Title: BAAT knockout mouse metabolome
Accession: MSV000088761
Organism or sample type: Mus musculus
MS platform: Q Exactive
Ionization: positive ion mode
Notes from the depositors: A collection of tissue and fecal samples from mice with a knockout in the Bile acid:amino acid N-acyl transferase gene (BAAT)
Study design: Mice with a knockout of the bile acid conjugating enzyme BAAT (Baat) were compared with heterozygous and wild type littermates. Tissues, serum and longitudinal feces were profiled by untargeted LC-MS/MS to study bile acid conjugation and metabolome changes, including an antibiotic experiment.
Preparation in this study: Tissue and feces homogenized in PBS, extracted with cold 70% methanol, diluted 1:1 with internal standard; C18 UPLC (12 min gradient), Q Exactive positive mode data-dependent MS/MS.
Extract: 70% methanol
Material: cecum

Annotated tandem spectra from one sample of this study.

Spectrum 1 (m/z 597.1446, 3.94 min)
70.0652 9
86.0964 5
110.0713 4
119.0491 44 = C8H7O+
147.0440 33 = C9H7O2+
157.0397 5
175.0389 54 = C10H7O3+
179.0702 4 = C10H11O3+
181.0493 20 = C9H9O4+
207.0650 100 = C11H11O4+
Interpretation: Composition C26H29O16+; not identified further. Another ion of the same compound would help confirm this. Estimated probability 0.92.

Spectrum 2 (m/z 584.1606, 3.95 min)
70.0651 12
107.0491 22 = C7H7O+
109.1012 27 = C8H13+
137.0960 52 = C9H13O+
143.0855 12 = C11H11+
145.0283 25 = C9H5O2+
147.0804 18 = C10H11O+
161.0960 100 = C11H13O+
165.0909 87 = C10H13O2+
177.0545 54 = C10H9O3+
189.0907 13 = C12H13O2+
207.1014 74 = C12H15O3+
225.1118 67 = C12H17O4+
387.1640 36
Interpretation: Level 4: C25H30NO15+.

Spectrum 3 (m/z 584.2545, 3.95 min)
70.0651 12
107.0491 23 = C7H7O+
109.1011 33 = C8H13+
117.0334 13 = C8H5O+
137.0961 50 = C9H13O+
145.0283 32 = C9H5O2+
147.0804 21 = C10H11O+
161.0960 100 = C11H13O+
165.0909 81 = C10H13O2+
177.0544 63 = C10H9O3+
181.0493 13 = C9H9O4+
207.1014 66 = C12H15O3+
225.1118 61 = C12H17O4+
387.1639 33 = C18H27O9+
Interpretation: Composition C24H42NO15+; not identified further. Estimated probability 0.99.

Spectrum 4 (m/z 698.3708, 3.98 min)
70.0651 100 = C4H8N+
72.0806 5 = C4H10N+
127.0865 49 = C6H11N2O+
155.0814 37 = C7H11N2O2+
169.1335 7 = C9H17N2O+
252.1338 12 = C12H18N3O3+
323.2081 9 = C16H27N4O3+
351.2014 9
438.2339 5
567.2768 7 = C25H39N6O9+
698.3710 23 = C31H52N7O11+ precursor
Interpretation: C31H52N7O11+; most likely C31H51N7O11 as [M+H]+. No structure assigned. Estimated probability 0.91.
Candidates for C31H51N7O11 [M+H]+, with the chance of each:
CCC(C)C(NC(=O)C(CCC(=O)O)NC(=O)C(CO)NC(=O)C(NC(=O)C1CCCN1C(=O)C1CCCN1C(=O)CN)C(C)C)C(=O)O (in silico) (7%)
CC(C)CC(NC(=O)C(CCC(=O)O)NC(=O)C(CO)NC(=O)C(NC(=O)C1CCCN1C(=O)C1CCCN1C(=O)CN)C(C)C)C(=O)O (in silico) (6%)
other (87%)

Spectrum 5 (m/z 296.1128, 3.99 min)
85.0283 32 = C4H5O2+
103.0541 5 = C8H7+
120.0807 100 = C8H10N+
166.0861 32 = C9H12NO2+
250.1068 6 = C13H16NO4+ loss of CH2O2
Interpretation: C14H18NO6+; most likely C14H17NO6 as [M+H]+. No structure assigned. Likely class: Carboxylic acids and derivatives. Estimated probability 0.99.
Candidates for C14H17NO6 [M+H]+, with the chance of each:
O=C(CCC(O)C(=O)O)NC(Cc1ccccc1)C(=O)O (in silico) (20%)
2-[[(1R)-1-carboxy-2-phenylethyl]amino]pentanedioic acid, O=C(O)CCC(NC(Cc1ccccc1)C(=O)O)C(=O)O (3%)
other (77%)

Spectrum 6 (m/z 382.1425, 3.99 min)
87.0261 21 = C4H7S+
106.0650 100 = C7H8N+
114.0371 31 = C5H8NS+
118.0650 24 = C8H8N+
127.0502 21 = C5H7N2O2+
160.0426 47 = C6H10NO2S+
173.0708 16 = C10H9N2O+
178.0860 36 = C10H12NO2+
201.0657 17 = C11H9N2O2+
206.0810 25 = C11H12NO3+
223.1075 38 = C11H15N2O3+
333.0897 39 = C16H17N2O4S+ loss of CH7NO
365.1161 24 = C17H21N2O5S+ loss of NH3
382.1431 19 = C17H24N3O5S+ precursor
Interpretation: C17H24N3O5S+; most likely C17H23N3O5S as [M+H]+. No structure assigned. Estimated probability 0.78.
Candidates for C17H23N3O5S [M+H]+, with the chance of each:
COC(=O)C(NC(=O)C(N)c1ccccc1)C1NC(C(=O)O)C(C)(C)S1 (in silico) (14%)
other (86%)

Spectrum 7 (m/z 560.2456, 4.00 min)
70.0651 20 = C4H8N+
72.0807 10 = C4H10N+
86.0963 33 = C5H12N+
114.0548 9 = C5H8NO2+
130.0650 15 = C9H8N+
132.0807 29 = C9H10N+
159.0915 100 = C10H11N2+
187.0865 11 = C11H11N2O+
204.0977 10 = C7H14N3O4+
216.1123 12 = C12H14N3O+
244.1079 16 = C13H14N3O2+
329.1606 14 = C17H21N4O3+
357.1513 9 = C13H21N6O6+
359.1348 8 = C17H19N4O5+
Interpretation: C25H34N7O8+; most likely C25H33N7O8 as [M+H]+. No structure assigned. Estimated probability 0.96.
Candidates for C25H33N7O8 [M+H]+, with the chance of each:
CC(=O)NC(C)C(=O)NCC(=O)NC(Cc1c[nH]c2ccccc12)C(=O)NC(CC(N)=O)C(=O)NC(C)C(=O)O (in silico) (22%)
other (78%)

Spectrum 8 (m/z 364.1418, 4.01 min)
55.0544 15 = C4H7+
76.0214 37 = C2H6NS+
109.0283 27 = C6H5O2+
120.0808 16 = C8H10N+
122.0269 100 = C3H8NO2S+
132.0111 14 = C4H6NO2S+
133.1011 20 = C10H13+
161.0958 21 = C11H13O+
202.0165 26 = C7H8NO4S+
225.1116 38 = C12H17O4+
229.0888 70 = C11H17O3S+
282.1151 31 = C14H20NO3S+ loss of CH6O4
328.1205 38 = C15H22NO5S+ loss of 2 H2O
364.1415 69 = C15H26NO7S+ precursor
Interpretation: C15H26NO7S+; most likely C15H25NO7S as [M+H]+. No structure assigned. Estimated probability 0.89.
Candidates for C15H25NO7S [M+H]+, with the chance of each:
NC(CSC(CC(=O)CCCCCCCC(=O)O)C(=O)O)C(=O)O (in silico) (17%)
other (83%)

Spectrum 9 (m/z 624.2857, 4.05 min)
69.0335 24 = C4H5O+
70.0651 16
83.0490 15 = C5H7O+
85.0283 26 = C4H5O2+
97.0283 33 = C5H5O2+
105.0182 21 = C3H5O4+
109.1011 23 = C8H13+
120.0807 15
127.0391 18 = C6H7O3+
133.1011 28 = C10H13+
167.1428 15 = C11H19O+
191.1430 20 = C13H19O+
209.1534 100 = C13H21O2+
227.1632 18 = C13H23O3+
Interpretation: Composition C27H46NO15+; not identified further. Estimated probability 0.98.

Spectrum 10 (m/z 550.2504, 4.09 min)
70.0651 22
85.0283 63 = C4H5O2+
85.0647 27 = C5H9O+
86.0963 18
97.0282 17 = C5H5O2+
99.0439 33 = C5H7O2+
103.0389 87 = C4H7O3+
127.0388 82 = C6H7O3+
145.0495 51 = C6H9O4+
163.0600 69 = C6H11O5+
191.1063 19 = C12H15O2+
209.1169 37 = C12H17O3+
227.1274 100 = C12H19O4+
307.1024 19 = C12H19O9+
Interpretation: Composition C24H40NO13+; not identified further. Likely class: Saccharolipids. Estimated probability 0.99.

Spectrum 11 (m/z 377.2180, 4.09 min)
70.0649 4 = C4H8N+
83.0603 15 = C4H7N2+
84.0810 5 = C5H10N+
86.0963 7 = C5H12N+
116.0703 4 = C5H10NO2+
120.0809 4 = C8H10N+
124.0755 6 = C7H10NO+
173.0945 11 = C10H11N3+•
188.1056 6
274.1910 35 = C16H24N3O+
289.2019 96 = C16H25N4O+ loss of C3H4O3
331.2117 14 = C18H27N4O2+ loss of CH2O2
335.2067 16 = C17H27N4O3+ loss of C2H2O
377.2173 100 = C19H29N4O4+ precursor
Interpretation: Ion formula probably C19H29N4O4+. Estimated probability 0.59.

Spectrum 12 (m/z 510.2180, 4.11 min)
70.0650 19
85.0284 12 = C4H5O2+
86.0963 20
107.0491 19 = C7H7O+
109.1011 20 = C8H13+
137.0960 43 = C9H13O+
147.0803 17 = C10H11O+
161.0959 82 = C11H13O+
165.0909 75 = C10H13O2+
189.0910 43 = C12H13O2+
207.1014 100 = C12H15O3+
225.1115 50 = C12H17O4+
337.1172 13
370.1522 10
Interpretation: Composition C21H36NO13+; not identified further. Estimated probability 0.97.

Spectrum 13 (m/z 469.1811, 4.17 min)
69.0334 10 = C4H5O+
81.0334 25 = C5H5O+
99.0439 13 = C5H7O2+
109.0283 10 = C6H5O2+
147.0914 8 = C9H11N2+
173.0708 8 = C10H9N2O+
175.0864 12 = C10H11N2O+
191.0813 100 = C10H11N2O2+
307.1283 30 = C15H19N2O5+
325.1386 27 = C15H21N2O6+
349.1390 7 = C17H21N2O6+
415.1490 10 = C21H23N2O7+ loss of 3 H2O
433.1594 12 = C21H25N2O8+ loss of 2 H2O
451.1696 12 = C21H27N2O9+ loss of H2O
Interpretation: C21H29N2O10+; most likely C21H28N2O10 as [M+H]+. No structure assigned. Estimated probability 0.92.

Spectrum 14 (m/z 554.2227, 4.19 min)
70.0650 13
85.0282 15 = C4H5O2+
86.0963 12
129.0698 14 = C10H9+
157.0646 7 = C11H9O+
174.0673 27 = C11H10O2+•
175.0750 11 = C11H11O2+
177.0549 7 = C10H9O3+
187.0748 20 = C12H11O2+
189.0906 30 = C12H13O2+
215.0695 12 = C13H11O3+
219.1009 8 = C13H15O3+
233.0803 100 = C13H13O4+
251.0907 23 = C13H15O5+
Interpretation: C26H36NO12+; most likely C26H32O12 as [M+NH4]+. No structure assigned. Estimated probability 0.95.

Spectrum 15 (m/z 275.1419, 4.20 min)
54.0340 4 = C3H4N+
57.0700 40 = C4H9+
58.9951 4 = C2H3S+
87.0264 5 = C4H7S+
100.0391 20 = C4H6NO2+
102.0370 4 = C4H8NS+
102.0912 21 = C5H12NO+
128.0527 76 = C6H10NS+
143.1174 7 = C7H15N2O+
146.0635 7 = C6H12NOS+
174.0581 68 = C7H12NO2S+
229.1370 7 = C11H21N2OS+ loss of CH2O2
275.1418 100 = C12H23N2O3S+ precursor
Interpretation: Ion formula probably C12H23N2O3S+. Estimated probability 0.61.

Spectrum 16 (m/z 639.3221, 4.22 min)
70.0651 56 = C4H8N+
86.0963 95 = C5H12N+
116.0705 100 = C5H10NO2+
120.0807 98 = C8H10N+
200.0914 36 = C9H14NO4+
251.1385 27 = C13H19N2O3+
263.1386 79 = C14H19N2O3+
265.1542 38 = C14H21N2O3+
295.1652 44 = C15H23N2O4+
313.1747 26 = C15H25N2O5+
323.1599 38 = C16H23N2O5+
440.2174 30 = C26H32O6+•
470.2273 48
585.2914 26 = C30H41N4O8+ loss of 3 H2O
Interpretation: C30H47N4O11+; most likely C30H46N4O11 as [M+H]+. No structure assigned. Estimated probability 0.96.
Candidates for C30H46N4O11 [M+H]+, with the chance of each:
CCC(C)C(NC(=O)C(NCC(=O)C(O)C(O)C(O)CO)C(C)O)C(=O)NC(Cc1ccccc1)C(=O)N1CCCC1C(=O)O (in silico) (22%)
other (78%)

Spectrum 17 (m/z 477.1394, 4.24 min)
297.0750 12 = C17H13O5+
301.0699 21 = C16H13O6+
312.0623 15 = C17H12O6+•
327.0856 100 = C18H15O6+
338.0777 14 = C19H14O6+•
353.1010 19 = C20H17O6+
357.0959 39 = C19H17O7+
367.1164 13 = C21H19O6+
381.0959 35 = C21H17O7+ loss of C2H8O4
405.0968 10 = C23H17O7+ loss of H8O4
411.1064 19 = C22H19O8+ loss of CH6O3
423.1060 19 = C23H19O8+ loss of 3 H2O
441.1171 24 = C23H21O9+ loss of 2 H2O
459.1272 10 = C23H23O10+ loss of H2O
Interpretation: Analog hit: Isoscoparin | COc1cc(-c2cc(=O)c3c(O)c(C4OC(CO)C(O)C(O)C4O)c(O)cc3o2)ccc1O | [M+H]+ | delta +14.0157 | +CH2. That gives C23H24O11 ([M+H]+). Probably one more CH2 (methylated form or homolog); the site is not known. The formula is firmer than the structure.

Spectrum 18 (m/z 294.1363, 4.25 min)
67.0542 61 = C5H7+
85.0105 22 = C4H5S+
88.0391 27 = C3H6NO2+
107.0855 26 = C8H11+
109.1011 100 = C8H13+
141.0731 46 = C8H13S+
145.0284 44 = C9H5O2+
177.0544 96
187.0784 23 = C9H15O2S+
230.1206 60 = C11H20NO2S+ loss of CH2O2 + H2O
258.1152 53 = C12H20NO3S+ loss of 2 H2O
259.1000 25 = C12H19O4S+ loss of H2O + NH3
276.1259 72 = C12H22NO4S+ loss of H2O
294.1361 42 = C12H24NO5S+ precursor
Interpretation: C12H24NO5S+; most likely C12H23NO5S as [M+H]+. No structure assigned. Estimated probability 0.98.

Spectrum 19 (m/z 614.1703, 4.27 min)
70.0651 13
72.0806 8
86.0963 37
110.0714 10
119.0491 29 = C8H7O+
120.0807 5
143.1178 8
147.0439 30 = C9H7O2+
157.1335 7
171.1128 5
175.0388 47 = C10H7O3+
181.0491 18 = C9H9O4+
207.0650 100 = C11H11O4+
242.1491 6
Interpretation: Composition C26H32NO16+; not identified further. Estimated probability 0.94.

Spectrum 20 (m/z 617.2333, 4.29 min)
89.0385 5 = C7H5+
117.0334 18 = C8H5O+
145.0283 53 = C9H5O2+
149.0596 7 = C9H9O2+
177.0545 100 = C10H9O3+
181.0492 12 = C9H9O4+
265.1541 8 = C14H21N2O3+
441.1892 15 = C25H29O7+
Interpretation: C30H37N2O12+; most likely C30H36N2O12 as [M+H]+. No structure assigned. Estimated probability 0.93.
Candidates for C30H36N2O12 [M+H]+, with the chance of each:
COc1cc(C=CC(=O)NCCCCNC(=O)C=Cc2ccc(OC3OC(C(=O)O)C(O)C(O)C3O)c(OC)c2)ccc1O (in silico) (15%)
other (85%)

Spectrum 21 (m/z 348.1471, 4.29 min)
60.0445 6 = C2H6NO+
67.0542 5 = C5H7+
74.0058 11 = C2H4NS+
86.0056 8 = C3H4NS+
86.0961 6 = C5H12N+
88.0212 7 = C3H6NS+
196.1154 12 = C11H18NS+
224.1099 38 = C12H18NOS+
242.1206 82 = C12H20NO2S+
266.1209 7 = C14H20NO2S+ loss of CH6O4
270.1157 9 = C13H20NO3S+ loss of C2H6O3
288.1256 71 = C13H22NO4S+ loss of C2H4O2
302.1420 18 = C14H24NO4S+ loss of CH2O2
348.1467 100 = C15H26NO6S+ precursor
Interpretation: C15H26NO6S+; most likely C15H25NO6S as [M+H]+. No structure assigned. Estimated probability 0.81.

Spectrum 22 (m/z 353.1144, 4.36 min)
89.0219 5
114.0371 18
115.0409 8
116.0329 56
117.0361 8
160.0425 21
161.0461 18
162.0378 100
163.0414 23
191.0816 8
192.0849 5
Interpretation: Unknown.

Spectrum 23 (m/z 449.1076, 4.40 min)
85.0283 4 = C4H5O2+
86.0961 7
119.0492 9 = C8H7O+
120.0808 7
147.0439 28 = C9H7O2+
153.0181 65 = C7H5O4+
171.0283 7 = C7H7O5+
271.0594 4 = C15H11O5+
272.0632 8
273.0752 100 = C15H13O5+
Interpretation: Composition C21H21O11+; not identified further. Estimated probability 0.98.

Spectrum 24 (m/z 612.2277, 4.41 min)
70.0650 9
81.0333 20 = C5H5O+
107.0490 12 = C7H7O+
117.0696 15 = C9H9+
145.0646 35 = C10H9O+
167.0700 57 = C9H11O3+
173.0595 65 = C11H9O2+
190.0621 35 = C11H10O3+•
205.0856 100 = C12H13O3+
217.0854 45 = C13H13O3+
235.0960 41 = C13H15O4+
265.1064 53 = C14H17O5+
383.1472 13 = C22H23O6+
401.1587 20 = C22H25O7+
Interpretation: C28H38NO14+; most likely C28H34O14 as [M+NH4]+. No structure assigned. Likely class: Lignan glycosides. Estimated probability 0.98.
Candidates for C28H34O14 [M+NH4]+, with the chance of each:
COc1cc(C2OCC3C(c4cc(OC)c(OC5OC(C(=O)O)C(O)C(O)C5O)c(OC)c4)OCC23)cc(OC)c1O (in silico) (10%)
other (90%)

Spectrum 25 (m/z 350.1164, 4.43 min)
87.0263 6 = C4H7S+
106.0650 7 = C7H8N+
114.0371 53 = C5H8NS+
120.0806 10 = C8H10N+
160.0425 100 = C6H10NO2S+
177.1018 4 = C10H13N2O+
191.0815 8 = C10H11N2O2+
Interpretation: C16H20N3O4S+; most likely C16H19N3O4S as [M+H]+. No structure assigned. Estimated probability 0.95.
Candidates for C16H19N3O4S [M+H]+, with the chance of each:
Ampicillin, CC1(C)SC2C(NC(=O)C(N)c3ccccc3)C(=O)N2C1C(=O)O (30%)
CC1(C)SC(C2NC(=O)C(c3ccccc3)NC2=O)NC1C(=O)O (13%)
other (57%)

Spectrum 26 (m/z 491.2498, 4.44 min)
56.0496 6 = C3H6N+
61.0108 5
70.0651 100 = C4H8N+
86.0963 17 = C5H12N+
88.0391 6 = C3H6NO2+
104.0527 15
120.0807 16 = C8H10N+
130.0649 6 = C9H8N+
146.0633 10
159.0764 5 = C6H11N2O3+
174.0582 14
229.1543 69 = C11H21N2O3+
235.1076 10 = C12H15N2O3+
289.0845 11
Interpretation: C24H35N4O7+; most likely C24H34N4O7 as [M+H]+. No structure assigned. Estimated probability 0.96.
Candidates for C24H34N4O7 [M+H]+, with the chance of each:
CCC(C)C(NC(=O)C1CCCN1C(=O)C(Cc1ccccc1)NC(=O)C(N)CC(=O)O)C(=O)O (in silico) (6%)
CC(C)CC(NC(=O)C1CCCN1C(=O)C(Cc1ccccc1)NC(=O)C(N)CC(=O)O)C(=O)O (in silico) (4%)
other (90%)

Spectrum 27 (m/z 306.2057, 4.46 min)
86.0963 75 = C5H12N+
93.0698 22 = C7H9+
105.0697 70 = C8H9+
119.0854 25 = C9H11+
121.0647 25 = C8H9O+
131.0854 45 = C10H11+
132.1019 38 = C6H14NO2+
133.1011 100 = C10H13+
147.1167 48 = C11H15+
175.1113 33 = C12H15O+
217.1223 24 = C14H17O2+ loss of C4H11NO
235.1320 30 = C14H19O3+ loss of C4H9N
253.1429 33
306.2057 36 = C18H28NO3+ precursor
Interpretation: Composition C18H28NO3+; not identified further. Estimated probability 1.00.

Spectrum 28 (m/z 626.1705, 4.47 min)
70.0651 22
86.0965 10
89.0385 6 = C7H5+
117.0334 20 = C8H5O+
145.0282 50 = C9H5O2+
149.0592 6 = C9H9O2+
155.0814 5
177.0545 100 = C10H9O3+
181.0495 15 = C9H9O4+
Interpretation: Composition C27H32NO16+; not identified further. Estimated probability 0.99.

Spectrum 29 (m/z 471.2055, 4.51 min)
70.0650 9 = C4H8N+
100.0392 11 = C4H6NO2+
106.0650 100 = C7H8N+
120.0807 64 = C8H10N+
128.0527 39 = C6H10NS+
147.0915 10 = C9H11N2+
160.0424 10 = C6H10NO2S+
174.0581 49 = C7H12NO2S+
175.0865 10 = C10H11N2O+
191.0847 48
253.1335 18
307.1115 11
324.1371 45
471.2060 25 = C24H31N4O4S+ precursor
Interpretation: C24H31N4O4S+; most likely C24H30N4O4S as [M+H]+. No structure assigned. Estimated probability 0.96.
Candidates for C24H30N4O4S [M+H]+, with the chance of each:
CC1(C)SC(CNC(=O)C(NC(=O)C(N)Cc2ccccc2)c2ccccc2)NC1C(=O)O (in silico) (21%)
other (79%)

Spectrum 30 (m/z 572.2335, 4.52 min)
70.0650 22
79.0542 13 = C6H7+
86.0963 15
107.0491 20 = C7H7O+
109.1011 31 = C8H13+
133.1010 12 = C10H13+
137.0960 58 = C9H13O+
143.0852 15 = C11H11+
147.0803 18 = C10H11O+
161.0959 100 = C11H13O+
165.0908 93 = C10H13O2+
207.1013 82 = C12H15O3+
225.1118 32 = C12H17O4+
387.1646 14 = C18H27O9+
Interpretation: Composition C26H38NO13+; not identified further. Estimated probability 0.99.
